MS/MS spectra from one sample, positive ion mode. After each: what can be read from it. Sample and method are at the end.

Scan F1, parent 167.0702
81.070 : 5 C6H9+ (C3H2O3 lost) / 93.070 : 4 / 107.086 : 9 / 121.065 : 29 C8H9O+ (CH2O2 lost) / 125.060 : 11 C7H9O2+ (C2H2O lost) / 149.060 : 100 C9H9O2+ (H2O lost) / 149.096 : 4 / 167.070 : 72 C9H11O3+ (precursor)
Ion C9H11O3+, likely [M+H]+ of C9H10O3; structure open. Retention 9.4 min.

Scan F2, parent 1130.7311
79.055 : 27 C6H7+ / 81.034 : 17 C5H5O+ / 81.070 : 48 C6H9+ / 87.080 : 12 / 91.055 : 19 C7H7+ / 93.070 : 39 C7H9+ / 95.050 : 19 C6H7O+ / 95.086 : 88 C7H11+ / 100.087 : 22 C4H10N3+ / 105.070 : 33 C8H9+ / 107.086 : 60 C8H11+ / 109.065 : 10 C7H9O+ / 109.102 : 39 C8H13+ / 119.086 : 23 C9H11+ / 121.101 : 21 C9H13+ / 123.117 : 13 C9H15+ / 128.119 : 11 C6H14N3+ / 131.086 : 11 C10H11+ / 133.101 : 15 C10H13+ / 135.117 : 14 C10H15+ / 145.101 : 14 C11H13+ / 159.117 : 23 C12H15+ / 187.112 : 14 C13H15O+ / 196.181 : 15 C11H22N3+ / 374.353 : 100 C24H44N3+ / 422.232 : 10 C26H32NO4+ / 472.269 : 13 C24H40O9+• / 1130.728 : 15 C58H104N3O18+ (precursor)
Ion formula C58H104N3O18+; adduct and structure open. Class: Macrolides and analogues. Retention 9.5 min.

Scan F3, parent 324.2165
70.029 : 8 C3H4NO+ / 81.070 : 4 C6H9+ / 95.086 : 14 C7H11+ / 109.102 : 3 / 110.060 : 100 C6H8NO+ / 151.148 : 3 / 260.201 : 13 C17H26NO+ (CH2O2 + H2O lost) / 278.211 : 19 C17H28NO2+ (CH2O2 lost) / 288.196 : 14 C18H26NO2+ (2 H2O lost) / 306.206 : 16 C18H28NO3+ (H2O lost) / 324.217 : 15 C18H30NO4+ (precursor)
Ion C18H30NO4+, likely [M+H]+ of C18H29NO4; structure open. Retention 9.5 min.

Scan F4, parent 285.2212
79.055 : 29 C6H7+ / 81.034 : 45 C5H5O+ / 81.070 : 30 C6H9+ / 91.055 : 41 C7H7+ / 93.070 : 85 C7H9+ / 95.050 : 25 C6H7O+ / 95.086 : 31 C7H11+ / 105.070 : 33 C8H9+ / 107.086 : 36 C8H11+ / 117.070 : 42 C9H9+ / 119.086 : 32 C9H11+ / 121.065 : 41 C8H9O+ / 121.101 : 23 C9H13+ / 131.085 : 24 C10H11+ / 133.101 : 24 C10H13+ / 135.080 : 49 C9H11O+ / 143.085 : 25 C11H11+ / 145.065 : 27 C10H9O+ / 145.101 : 36 C11H13+ / 157.101 : 31 C12H13+ / 159.117 : 29 C12H15+ / 163.075 : 38 / 169.101 : 31 C13H13+ / 183.117 : 28 C14H15+ / 197.132 : 30 C15H17+ (C5H12O lost) / 211.148 : 42 C16H19+ (C4H10O lost) / 267.211 : 35 C20H27+ (H2O lost) / 285.220 : 100 C20H29O+ (precursor)
Ion formula C20H29O+; adduct and structure open. Retention 9.4 min.

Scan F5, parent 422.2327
79.055 : 13 C6H7+ / 91.055 : 20 C7H7+ / 105.070 : 21 C8H9+ / 107.086 : 100 C8H11+ / 109.065 : 9 C7H9O+ / 117.070 : 8 C9H9+ / 119.086 : 15 C9H11+ / 129.070 : 9 C10H9+ / 131.086 : 22 C10H11+ / 144.093 : 10 C11H12+• / 145.101 : 8 C11H13+ / 158.072 : 8 / 159.081 : 10 C11H11O+ / 159.117 : 56 C12H15+ / 169.101 : 9 C13H13+ / 172.088 : 36 C12H12O+• / 173.096 : 16 C12H13O+ / 187.112 : 28 C13H15O+ / 201.091 : 18 C13H13O2+ / 230.081 : 11 C13H12NO3+ / 232.097 : 12 C13H14NO3+ / 244.097 : 9 C14H14NO3+ / 270.149 : 9 C17H20NO2+ / 286.143 : 19 C17H20NO3+ / 298.144 : 22 C18H20NO3+ / 314.138 : 10 / 404.222 : 46 C26H30NO3+ (H2O lost) / 422.232 : 80 C26H32NO4+ (precursor)
Ion formula C26H32NO4+; adduct and structure open. Retention 9.6 min.

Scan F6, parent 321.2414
81.070 : 100 C6H9+ / 91.055 : 34 C7H7+ / 93.070 : 59 C7H9+ / 95.050 : 34 / 95.086 : 63 C7H11+ / 99.081 : 53 / 105.070 : 73 C8H9+ / 107.086 : 76 C8H11+ / 109.065 : 33 C7H9O+ / 109.102 : 49 C8H13+ / 111.081 : 35 / 119.086 : 55 C9H11+ / 121.065 : 33 C8H9O+ / 121.101 : 48 C9H13+ / 123.081 : 33 C8H11O+ / 131.086 : 54 C10H11+ / 133.101 : 49 C10H13+ / 145.101 : 44 C11H13+ / 147.081 : 30 / 147.117 : 33 C11H15+ / 149.096 : 35 C10H13O+ / 151.112 : 27 C10H15O+ / 159.080 : 44 / 159.117 : 34 C12H15+ / 163.112 : 32 C11H15O+ / 285.221 : 30 C20H29O+ (2 H2O lost) / 303.232 : 32 C20H31O2+ (H2O lost) / 321.241 : 71 C20H33O3+ (precursor)
C20H32O3, [M+H]+: 6-Oxocativic acid or an isomer (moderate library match). CC1=CC(=O)C2C(C)(C)CCCC2(C)C1CCC(C)CC(=O)O The isomer CC1=C(CCC(C)CC(=O)O)C2(C)CCCC(C)(C)C2C(=O)C1 fits about as well. Class: Lipids and lipid-like molecules > Prenol lipids. Retention 9.5 min.

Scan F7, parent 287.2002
79.055 : 28 C6H7+ / 81.070 : 76 C6H9+ / 91.055 : 26 C7H7+ / 93.070 : 65 C7H9+ / 95.086 : 76 C7H11+ / 105.070 : 67 C8H9+ / 107.086 : 72 C8H11+ / 109.101 : 81 C8H13+ / 119.086 : 71 C9H11+ / 121.101 : 57 C9H13+ / 123.117 : 41 C9H15+ / 131.086 : 37 C10H11+ / 133.101 : 59 C10H13+ / 135.117 : 52 C10H15+ / 145.101 : 59 C11H13+ / 147.117 : 37 C11H15+ / 149.132 : 25 C11H17+ / 157.101 : 23 C12H13+ / 159.117 : 71 C12H15+ / 171.117 : 22 C13H15+ / 173.133 : 46 C13H17+ / 179.107 : 24 C11H15O2+ / 187.148 : 26 C14H19+ / 215.180 : 34 C16H23+ (C3H4O2 lost) / 229.195 : 100 C17H25+ (C2H2O2 lost) / 243.211 : 27 C18H27+ (CO2 lost) / 253.195 : 36 / 271.205 : 81
Ion formula C19H27O2+; adduct and structure open. Retention 9.3 min.

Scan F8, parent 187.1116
91.055 : 3 / 105.070 : 6 C8H9+ (C5H6O lost) / 117.070 : 5 C9H9+ (C4H6O lost) / 119.086 : 6 C9H11+ (C4H4O lost) / 129.070 : 10 C10H9+ (C3H6O lost) / 131.086 : 12 C10H11+ (C3H4O lost) / 141.070 : 4 / 143.085 : 3 / 144.093 : 13 C11H12+• / 145.101 : 8 C11H13+ (C2H2O lost) / 154.078 : 9 / 157.065 : 8 C11H9O+ (C2H6 lost) / 158.073 : 4 / 159.081 : 5 C11H11O+ (C2H4 lost) / 159.117 : 63 C12H15+ (CO lost) / 169.101 : 23 C13H13+ (H2O lost) / 172.088 : 100 C12H12O+• / 187.112 : 89 C13H15O+ (precursor)
Ion formula C13H15O+; adduct and structure open. Co-elutes with F5, which gives this ion as a fragment: possibly formed in the source. Retention 9.6 min.

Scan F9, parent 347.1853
81.070 : 9 C6H9+ / 83.013 : 38 C4H3O2+ / 91.055 : 10 C7H7+ / 93.070 : 11 C7H9+ / 95.086 : 10 C7H11+ / 105.070 : 26 C8H9+ / 107.086 : 20 C8H11+ / 119.086 : 34 C9H11+ / 121.101 : 11 C9H13+ / 137.060 : 8 C8H9O2+ / 143.034 : 11 C6H7O4+ / 143.085 : 9 C11H11+ / 147.117 : 100 C11H15+ / 157.101 : 9 C12H13+ / 185.132 : 25 C14H17+ / 189.127 : 12 C13H17O+ / 191.070 : 15 C11H11O3+ / 195.065 : 9 C10H11O4+ / 203.143 : 36 C14H19O+ / 209.081 : 28 C11H13O4+ / 217.123 : 10 C14H17O2+ / 231.084 : 15 / 261.112 : 15 C15H17O4+ (C5H10O lost) / 273.150 : 15 / 287.147 : 12 / 311.164 : 10 C20H23O3+ (2 H2O lost) / 329.176 : 20 C20H25O4+ (H2O lost) / 347.185 : 31 C20H27O5+ (precursor)
Ion formula C20H27O5+; adduct and structure open. Retention 9.5 min.

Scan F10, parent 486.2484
75.045 : 85 C3H7O2+ / 105.070 : 46 C8H9+ / 119.086 : 48 C9H11+ / 123.044 : 100 C7H7O2+ / 124.048 : 30 / 133.101 : 33 C10H13+ / 134.060 : 32 C8H8NO+ / 138.055 : 97 C7H8NO2+ / 139.058 : 32 / 147.080 : 46 C10H11O+ / 157.101 : 32 C12H13+ / 159.080 : 35 C11H11O+ / 159.117 : 38 C12H15+ / 160.120 : 30 / 168.065 : 52 C8H10NO3+ / 173.096 : 78 C12H13O+ / 174.100 : 54 / 175.076 : 56 C11H11O2+ / 175.112 : 77 C12H15O+ / 176.071 : 58 C10H10NO2+ / 176.115 : 55 / 177.074 : 44 / 178.086 : 51 C10H12NO2+ / 179.090 : 30 / 192.102 : 91 C11H14NO2+ / 193.105 : 68 / 206.117 : 33 C12H16NO2+ / 218.081 : 32 C12H12NO3+
Ion formula C27H36NO7+; adduct and structure open. Retention 9.6 min.

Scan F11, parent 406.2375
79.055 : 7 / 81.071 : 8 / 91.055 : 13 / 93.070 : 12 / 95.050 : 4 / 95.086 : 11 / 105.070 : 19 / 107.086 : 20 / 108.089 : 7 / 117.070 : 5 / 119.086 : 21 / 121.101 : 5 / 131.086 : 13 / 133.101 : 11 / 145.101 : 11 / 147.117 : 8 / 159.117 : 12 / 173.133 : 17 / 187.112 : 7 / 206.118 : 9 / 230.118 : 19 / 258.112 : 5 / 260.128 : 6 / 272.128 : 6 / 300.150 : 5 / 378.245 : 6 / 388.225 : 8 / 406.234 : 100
No confident match or formula. Retention 9.5 min.

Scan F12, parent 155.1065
71.050 : 9 C4H7O+ (C5H8O lost) / 79.055 : 12 C6H7+ (C3H8O2 lost) / 81.070 : 100 C6H9+ (C3H6O2 lost) / 83.086 : 3 / 85.065 : 4 C5H9O+ (C4H6O lost) / 91.055 : 4 / 93.070 : 10 C7H9+ (C2H6O2 lost) / 95.050 : 14 C6H7O+ (C3H8O lost) / 95.086 : 11 C7H11+ (C2H4O2 lost) / 97.065 : 63 C6H9O+ (C3H6O lost) / 99.044 : 6 C5H7O2+ (C4H8 lost) / 99.081 : 74 C6H11O+ (C3H4O lost) / 107.086 : 6 C8H11+ (CH4O2 lost) / 109.065 : 6 C7H9O+ (C2H6O lost) / 109.101 : 50 C8H13+ (CH2O2 lost) / 111.081 : 6 C7H11O+ (C2H4O lost) / 119.086 : 3 / 137.096 : 5 C9H13O+ (H2O lost)
Ion C9H15O2+, likely [M+H]+ of C9H14O2; structure open. Retention 9.4 min.
Candidates for C9H14O2 [M+H]+, with the chance of each: 5-pent-1-enyloxolan-2-one, CCCC=CC1CCC(=O)O1: 0.20 | not listed: 0.80

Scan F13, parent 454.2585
79.055 : 10 C6H7+ / 91.055 : 18 C7H7+ / 96.045 : 14 C5H6NO+ / 105.070 : 19 C8H9+ / 107.086 : 100 C8H11+ / 110.060 : 10 C6H8NO+ / 119.086 : 12 C9H11+ / 131.086 : 19 C10H11+ / 144.093 : 9 / 159.080 : 20 C11H11O+ / 159.117 : 50 C12H15+ / 172.088 : 33 C12H12O+• / 173.096 : 15 C12H13O+ / 176.070 : 12 C10H10NO2+ / 187.112 : 23 C13H15O+ / 201.091 : 19 C13H13O2+ / 202.122 : 20 C13H16NO+ / 204.102 : 10 C12H14NO2+ / 230.081 : 21 C13H12NO3+ / 232.097 : 15 C13H14NO3+ / 286.143 : 12 C17H20NO3+ / 296.128 : 11 C18H18NO3+ / 298.143 : 24 C18H20NO3+ / 314.138 : 9 / 338.175 : 16 C21H24NO3+ / 404.222 : 55 C26H30NO3+ (CH6O2 lost) / 422.232 : 57 C26H32NO4+ (CH4O lost) / 454.258 : 9 C27H36NO5+ (precursor)
Ion formula C27H36NO5+; adduct and structure open. Another ion of the same compound would help confirm this. Retention 9.5 min.

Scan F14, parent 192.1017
115.054 : 5 / 117.070 : 3 / 132.081 : 4 / 144.057 : 2 / 145.065 : 6 C10H9O+ (CH5NO lost) / 146.060 : 9 C9H8NO+ (C2H6O lost) / 147.080 : 16 C10H11O+ (CH3NO lost) / 160.052 : 12 C10H8O2+• / 175.075 : 72 C11H11O2+ (NH3 lost) / 177.078 : 6 / 192.102 : 100 C11H14NO2+ (precursor)
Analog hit: 2-Methyl-5-hydroxytryptamine | Cc1[nH]c2ccc(O)cc2c1CCN | [M+H]+ | delta +0.9840 | +O -HN. That gives C11H13NO2 ([M+H]+). The link is tentative. Co-elutes with F10, which gives this ion as a fragment: possibly formed in the source. Retention 9.6 min.

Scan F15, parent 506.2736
79.055 : 17 C6H7+ / 81.070 : 15 C6H9+ / 91.055 : 20 C7H7+ / 93.070 : 29 C7H9+ / 95.050 : 15 C6H7O+ / 95.086 : 27 C7H11+ / 105.070 : 32 C8H9+ / 107.086 : 58 C8H11+ / 110.060 : 19 C6H8NO+ / 111.081 : 15 C7H11O+ / 119.086 : 34 C9H11+ / 124.039 : 20 C6H6NO2+ / 131.086 : 26 C10H11+ / 133.101 : 22 C10H13+ / 152.034 : 100 C7H6NO3+ / 159.081 : 16 C11H11O+ / 159.117 : 54 C12H15+ / 160.120 : 37 / 161.133 : 17 C12H17+ / 178.086 : 17 C10H12NO2+ / 187.112 : 21 C13H15O+ / 188.116 : 16 / 192.102 : 29 C11H14NO2+ / 208.096 : 20 / 236.092 : 59 C12H14NO4+ / 268.117 : 18 / 406.232 : 18 / 424.236 : 17
Ion C27H40NO8+, likely [M+H]+ of C27H39NO8; structure open. Retention 9.5 min.
Candidates for C27H39NO8 [M+H]+, with the chance of each: COC1CCC=C(C)C(=O)NC2=CC(=O)C(O)=C(CC(C)CC(OC)C(O)C(C)C=C(C)C1O)C2=O (in silico): 0.12 | not listed: 0.88

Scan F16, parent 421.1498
112.063 : 4 / 130.065 : 11 C9H8N+ / 148.076 : 3 / 150.091 : 15 C9H12NO+ / 160.076 : 14 C10H10NO+ / 175.050 : 4 C9H7N2O2+ / 176.071 : 9 C10H10NO2+ / 188.071 : 39 C11H10NO2+ / 191.118 : 11 C11H15N2O+ / 217.097 : 4 C12H13N2O2+ / 219.113 : 56 C12H15N2O2+ / 247.108 : 100 C13H15N2O3+ / 421.150 : 10 C22H21N4O5+ (precursor)
Ion C22H21N4O5+, likely [M+H]+ of C22H20N4O5; structure open. Class: Carboxylic acids and derivatives. Retention 9.5 min.
Candidates, with the chance of each: CN1C(=O)C(Cc2c[nH]c3cccc([N+](=O)[O-])c23)N(C)C(=O)C1=Cc1cccc(O)c1 as [M+H]+ (in silico): 0.19 | Thaxtomin A, CN1C(=O)C(O)(Cc2cccc(O)c2)N(C)C(=O)C1Cc1c[nH]c2cccc([N+](=O)[O-])c12 as [M+H-H2O]+: 0.06 | not listed: 0.75

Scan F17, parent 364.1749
89.060 : 19 C4H9O2+ / 96.045 : 34 C5H6NO+ / 98.060 : 26 C5H8NO+ / 107.086 : 12 C8H11+ / 137.060 : 19 C8H9O2+ / 159.080 : 12 C11H11O+ / 161.096 : 60 C11H13O+ / 172.076 : 12 C11H10NO+ / 174.091 : 14 C11H12NO+ / 176.070 : 47 C10H10NO2+ / 188.070 : 16 C11H10NO2+ / 200.070 : 16 C12H10NO2+ / 201.091 : 24 C13H13O2+ / 202.086 : 25 C12H12NO2+ / 204.102 : 14 C12H14NO2+ / 219.102 : 15 C13H15O3+ / 230.081 : 100 C13H12NO3+ / 230.115 : 18 / 232.097 : 16 C13H14NO3+ / 254.117 : 17 C16H16NO2+ / 258.112 : 16 C15H16NO3+ / 258.149 : 35 C16H20NO2+ / 268.133 : 19 C17H18NO2+ (C2H8O4 lost) / 272.128 : 26 / 286.143 : 88 C17H20NO3+ (C2H6O3 lost) / 296.128 : 29 C18H18NO3+ (CH8O3 lost) / 314.138 : 31 / 318.170 : 20 C18H24NO4+ (CH2O2 lost)
Ion formula C19H26NO6+; adduct and structure open. Retention 9.5 min.

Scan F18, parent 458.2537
79.055 : 15 C6H7+ / 91.055 : 18 C7H7+ / 93.070 : 19 C7H9+ / 96.045 : 11 C5H6NO+ / 98.060 : 11 C5H8NO+ / 105.070 : 20 C8H9+ / 107.086 : 75 C8H11+ / 110.060 : 22 C6H8NO+ / 117.070 : 11 C9H9+ / 119.086 : 18 C9H11+ / 121.065 : 10 C8H9O+ / 129.070 : 12 C10H9+ / 131.086 : 35 C10H11+ / 144.093 : 17 C11H12+• / 145.101 : 11 C11H13+ / 159.081 : 29 C11H11O+ / 159.117 : 100 C12H15+ / 161.132 : 14 C12H17+ / 162.055 : 11 C9H8NO2+ / 169.101 : 18 C13H13+ / 172.088 : 82 C12H12O+• / 187.112 : 86 C13H15O+ / 204.138 : 13 C13H18NO+ / 216.065 : 12 C12H10NO3+ / 272.128 : 14 C16H18NO3+ / 300.123 : 14 C17H18NO4+ / 390.206 : 12 C25H28NO3+ (CH8O3 lost) / 408.216 : 19
Ion formula C26H36NO6+; adduct and structure open. Retention 9.4 min.
Candidates for C26H35NO6 [M+H]+, with the chance of each: Lactimidomycin, CC(=CC(C)C(=O)CC(O)CC1CC(=O)NC(=O)C1)C1OC(=O)C=CCCC=CC=CC1C: 0.06 | Mycotrienol II, COC1C=CC=CC=CCC(O)C(C)C(O)C(C)=CCCc2cc(O)cc(c2O)NC(=O)C1: 0.05 | not listed: 0.89

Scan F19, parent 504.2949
91.055 : 20 C7H7+ / 93.070 : 14 C7H9+ / 105.070 : 31 C8H9+ / 107.049 : 17 C7H7O+ / 107.086 : 36 C8H11+ / 109.065 : 14 C7H9O+ / 110.060 : 27 C6H8NO+ / 117.070 : 14 C9H9+ / 119.086 : 32 C9H11+ / 129.070 : 14 C10H9+ / 131.086 : 37 C10H11+ / 133.101 : 16 C10H13+ / 144.093 : 17 C11H12+• / 147.080 : 14 C10H11O+ / 149.096 : 15 C10H13O+ / 152.071 : 26 C8H10NO2+ / 157.101 : 17 C12H13+ / 159.081 : 31 C11H11O+ / 159.117 : 100 C12H15+ / 161.096 : 21 C11H13O+ / 161.132 : 19 C12H17+ / 172.088 : 29 C12H12O+• / 173.096 : 15 C12H13O+ / 187.112 : 48 C13H15O+ / 191.143 : 19 C13H19O+ / 230.081 : 16 C13H12NO3+ / 404.222 : 31 C26H30NO3+ / 422.232 : 33 C26H32NO4+ (C2H10O3 lost)
Ion formula C28H42NO7+; adduct and structure open. Retention 9.5 min.

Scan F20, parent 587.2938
86.060 : 3 / 107.086 : 4 C8H11+ / 131.086 : 4 C10H11+ / 159.117 : 9 C12H15+ / 172.088 : 5 / 187.112 : 4 C13H15O+ / 230.081 : 2 / 446.215 : 3 C22H33NNaO7+ / 494.251 : 20 C27H37NNaO6+ (C2H7NO3 lost) / 496.268 : 17 C27H39NNaO6+ (C2H5NO3 lost) / 512.262 : 3 C27H39NNaO7+ (C2H5NO2 lost) / 526.277 : 74 C28H41NNaO7+ (CH3NO2 lost) / 543.304 : 8 C28H44N2NaO7+ (CO2 lost) / 587.294 : 100 C29H44N2NaO9+ (precursor)
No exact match. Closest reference: Geldanamycin, COc1c(O)cc2c(O)c1C=C(C)CC(OC)C(O)C(C)C=C(C)C(OC(N)=O)C(OC)C=CC=C(C)C(=O)N2 ([M+Na]+ 583.2626), shifted by +4.0313 (+H4). Likely C29H44N2O9, observed as [M+Na]+. Most simply four more hydrogens, position undetermined. The formula is firmer than the structure. Retention 9.6 min.

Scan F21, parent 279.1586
79.055 : 5 C6H7+ / 81.070 : 9 C6H9+ / 83.013 : 7 C4H3O2+ / 83.086 : 15 C6H11+ / 91.055 : 4 C7H7+ / 93.070 : 14 C7H9+ / 95.086 : 9 C7H11+ / 97.029 : 14 C5H5O2+ / 97.065 : 13 C6H9O+ / 105.070 : 4 / 107.086 : 9 C8H11+ / 109.101 : 6 C8H13+ / 111.081 : 10 C7H11O+ / 121.065 : 4 C8H9O+ / 121.101 : 4 / 123.081 : 6 C8H11O+ / 125.060 : 18 C7H9O2+ / 135.080 : 5 C9H11O+ / 135.117 : 6 C10H15+ / 141.054 : 18 C7H9O3+ / 151.075 : 3 / 153.054 : 10 C8H9O3+ / 167.070 : 5 C9H11O3+ / 169.086 : 61 C9H13O3+ / 197.081 : 100 C10H13O4+ (C6H10 lost) / 219.057 : 9 / 261.149 : 6 C16H21O3+ (H2O lost) / 279.157 : 10 C16H23O4+ (precursor)
Ion formula C16H23O4+; adduct and structure open. Retention 9.4 min.

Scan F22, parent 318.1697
93.070 : 15 C7H9+ / 109.065 : 53 C7H9O+ / 109.102 : 21 C8H13+ / 123.044 : 29 C7H7O2+ / 123.081 : 18 C8H11O+ / 134.060 : 20 C8H8NO+ / 138.055 : 51 C7H8NO2+ / 149.096 : 91 C10H13O+ / 160.076 : 14 C10H10NO+ / 162.055 : 15 C9H8NO2+ / 166.050 : 19 C8H8NO3+ / 168.066 : 19 C8H10NO3+ / 176.071 : 36 C10H10NO2+ / 178.086 : 23 C10H12NO2+ / 188.071 : 26 C11H10NO2+ / 192.065 : 24 C10H10NO3+ / 200.107 : 21 C13H14NO+ / 211.075 : 29 / 213.078 : 18 C13H11NO2+• / 228.102 : 100 C14H14NO2+ (C4H10O2 lost) / 244.133 : 72 C15H18NO2+ (C3H6O2 lost) / 245.104 : 15 C14H15NO3+• / 258.149 : 36 C16H20NO2+ (C2H4O2 lost) / 260.128 : 20 C15H18NO3+ (C3H6O lost) / 268.133 : 38 C17H18NO2+ (CH6O2 lost) / 286.143 : 81 C17H20NO3+ (CH4O lost) / 303.146 : 21 C17H21NO4+• / 318.170 : 88 C18H24NO4+ (precursor)
Ion formula C18H24NO4+; adduct and structure open. Retention 9.6 min.

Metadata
Source given for the study: Streptomyces
Acquired on: Q Exactive
Study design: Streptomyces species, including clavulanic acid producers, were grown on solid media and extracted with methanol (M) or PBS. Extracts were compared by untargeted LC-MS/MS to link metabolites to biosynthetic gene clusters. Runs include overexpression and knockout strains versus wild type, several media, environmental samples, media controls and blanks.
Sample metadata: genotype: wild type; extract: methanol; medium: MYM
Study: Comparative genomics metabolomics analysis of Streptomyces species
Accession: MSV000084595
